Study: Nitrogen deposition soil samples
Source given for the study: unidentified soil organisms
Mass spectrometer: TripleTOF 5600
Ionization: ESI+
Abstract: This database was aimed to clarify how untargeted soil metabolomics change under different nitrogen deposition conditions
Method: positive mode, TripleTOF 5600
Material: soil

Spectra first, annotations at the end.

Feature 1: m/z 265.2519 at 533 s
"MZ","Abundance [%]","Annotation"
"265.2517","100","C18H33O+ (precursor)"
"121.1002","52","C9H13+"
"95.0854","81","C7H11+"
"93.0697","56","C7H9+"
"83.0867","56","C6H11+"
"81.0707","80","C6H9+"
"79.0552","58","C6H7+"
"69.0713","76","C5H9+"
"67.0554","53","C5H7+"
"55.0560","66",""
Feature 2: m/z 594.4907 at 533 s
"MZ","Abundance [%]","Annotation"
"415.4171","25",""
"379.3960","49",""
"361.3824","9",""
"282.2786","100","C18H36NO+"
"265.2527","15","C18H33O+"
"247.2441","16","C18H31+"
"111.1162","8","C8H15+"
"97.1012","12","C7H13+"
"95.0857","9","C7H11+"
"83.0860","8","C6H11+"
Feature 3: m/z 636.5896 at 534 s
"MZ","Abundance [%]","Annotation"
"355.3161","21",""
"355.1066","22",""
"354.2779","13",""
"337.3095","85","C22H41O2+"
"319.3022","18","C22H39O+"
"282.2794","100","C18H36NO+"
"265.2477","20",""
"247.2435","13","C18H31+"
"114.0926","10",""
"81.0727","10",""
Feature 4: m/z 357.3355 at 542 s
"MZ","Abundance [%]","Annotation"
"321.3117","100","C22H41O+ (2 H2O lost)"
"303.3029","91","C22H39+ (3 H2O lost)"
"135.1173","82","C10H15+"
"121.1015","92","C9H13+"
"97.1005","65","C7H13+"
"95.0863","86","C7H11+"
"93.0710","66","C7H9+"
"83.0867","92","C6H11+"
"81.0710","72","C6H9+"
"69.0713","96","C5H9+"
Feature 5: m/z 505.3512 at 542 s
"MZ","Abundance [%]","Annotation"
"505.3524","17","C30H49O6+ (precursor)"
"470.3596","4",""
"345.3135","4",""
"177.0549","100","C10H9O3+"
"145.0294","36","C9H5O2+"
"117.0314","9",""
Feature 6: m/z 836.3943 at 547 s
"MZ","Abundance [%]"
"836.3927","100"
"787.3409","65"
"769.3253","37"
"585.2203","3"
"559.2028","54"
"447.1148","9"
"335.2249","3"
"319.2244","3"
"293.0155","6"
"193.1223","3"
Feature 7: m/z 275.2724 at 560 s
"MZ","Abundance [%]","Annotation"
"275.2719","100","C20H35+ (precursor)"
"149.1323","30","C11H17+"
"135.1165","37","C10H15+"
"121.1021","39","C9H13+"
"107.0853","49","C8H11+"
"95.0846","41","C7H11+"
"93.0696","58","C7H9+"
"81.0715","64","C6H9+"
"79.0569","43",""
"67.0552","32","C5H7+"
Feature 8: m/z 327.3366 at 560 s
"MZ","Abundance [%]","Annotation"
"310.3100","100","C20H40NO+ (NH3 lost)"
"293.2821","36",""
"275.2733","24",""
"149.1337","18","C11H17+"
"121.1029","16","C9H13+"
"109.1001","15","C8H13+"
"100.0764","13","C5H10NO+"
"97.1025","20","C7H13+"
"83.0871","25","C6H11+"
"69.0712","25","C5H9+"

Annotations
1 (265.2519): The ion is C18H33O+. Class: Fatty Acyls. Confidence 1.00.
2 (594.4907): The ion is C32H68NO8+. Confidence 0.98.
3 (636.5896): The ion is C40H78NO4+.
4 (357.3355): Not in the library, but it fragments like 16-hydroxypalmitic acid (O=C(O)CCCCCCCCCCCCCCCO) offset by +84.0939 = +C6H12. Ion C22H45O3+, neutral C22H44O3. Most simply C6H12 more (longer chain), position undetermined. The scaffold is a hypothesis.
5 (505.3512): Ion C30H49O6+, likely [M+H]+ of C30H48O6; structure open. Class: Cinnamic acids and derivatives.
Chance of each structure: COc1cc(C=CC(=O)OCCCCCCCCCCCCCCCCCCCC(=O)O)ccc1O as [M+H]+ (in silico) 0.19; CCCCCCCCCCCCCCCCC(O)C(O)C(O)COC(=O)C=Cc1ccc(O)c(OC)c1 as [M+H-H2O]+ 0.04; other 0.77
6 (836.3943): Unassigned.
7 (275.2724): The ion is C20H35+. Confidence 1.00.
Chance of each structure for C20H36O [M+H-H2O]+: icosa-9,11,14-trien-8-ol, CCCCCC=CCC=CC=CC(O)CCCCCCC 0.06; 6R,7S-Epoxy-3Z,9Z-eicosadiene, CCC=CCC1OC1CC=CCCCCCCCCCC 0.04; other 0.90
8 (327.3366): Ion C20H43N2O+, likely [M+H]+ of C20H42N2O; structure open. Confidence 0.87.
